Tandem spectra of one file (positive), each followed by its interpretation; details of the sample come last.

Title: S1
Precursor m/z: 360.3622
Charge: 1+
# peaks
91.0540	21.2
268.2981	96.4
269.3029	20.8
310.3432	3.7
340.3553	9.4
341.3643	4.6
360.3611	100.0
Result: Fragments: 268.2981 C18H38N+, 91.0540 C7H7+. Cetalkonium, CCCCCCCCCCCCCCCC[N+](C)(C)Cc1ccccc1 or a close isomer (C25H46N, [M]+). Retention 547 s.
Ranked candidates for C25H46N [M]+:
- Cetalkonium, CCCCCCCCCCCCCCCC[N+](C)(C)Cc1ccccc1: 0.96
- other: 0.04

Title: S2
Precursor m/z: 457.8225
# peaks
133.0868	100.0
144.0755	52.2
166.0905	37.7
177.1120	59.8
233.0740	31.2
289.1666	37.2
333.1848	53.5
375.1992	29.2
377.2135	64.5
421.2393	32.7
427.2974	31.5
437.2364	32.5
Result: Unassigned. Retention 559 s.

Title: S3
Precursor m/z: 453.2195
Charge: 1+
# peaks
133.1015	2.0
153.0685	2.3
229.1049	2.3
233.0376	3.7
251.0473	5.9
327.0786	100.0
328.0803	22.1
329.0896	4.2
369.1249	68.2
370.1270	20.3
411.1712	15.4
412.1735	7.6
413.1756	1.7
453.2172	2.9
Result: Fragments: 411.1712 C24H28O4P+, 369.1249 C21H22O4P+, 329.0896 C18H18O4P+, 327.0786 C18H16O4P+, 251.0473 C12H12O4P+. C27H34O4P+; most likely C27H33O4P as [M+H]+. No structure assigned. Retention 624 s.
Ranked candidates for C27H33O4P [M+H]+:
- Tris(4-isopropylphenyl) phosphate, CC(C)c1ccc(OP(=O)(Oc2ccc(C(C)C)cc2)Oc2ccc(C(C)C)cc2)cc1: 0.23
- Tris(2-isopropylphenyl) phosphate, CC(C)c1ccccc1OP(=O)(Oc1ccccc1C(C)C)Oc1ccccc1C(C)C: 0.11
- other: 0.66

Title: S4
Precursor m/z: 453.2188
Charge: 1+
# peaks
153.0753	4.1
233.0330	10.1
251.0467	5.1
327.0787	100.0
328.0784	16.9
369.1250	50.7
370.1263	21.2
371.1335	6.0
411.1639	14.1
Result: Assigned ions: 369.1250 C21H22O4P+, 327.0787 C18H16O4P+, 251.0467 C12H12O4P+. Putatively Tris(4-isopropylphenyl) phosphate (C27H33O4P, [M+H]+): CC(C)c1ccc(OP(=O)(Oc2ccc(C(C)C)cc2)Oc2ccc(C(C)C)cc2)cc1 No standard was run, so an isomer is possible. Retention 616 s.

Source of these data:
Species named by the depositors: Homo sapiens
MS platform: maXis
Health: asthma
Material: child mattress dust
Data set: Mattress Dust
Keywords: asthma
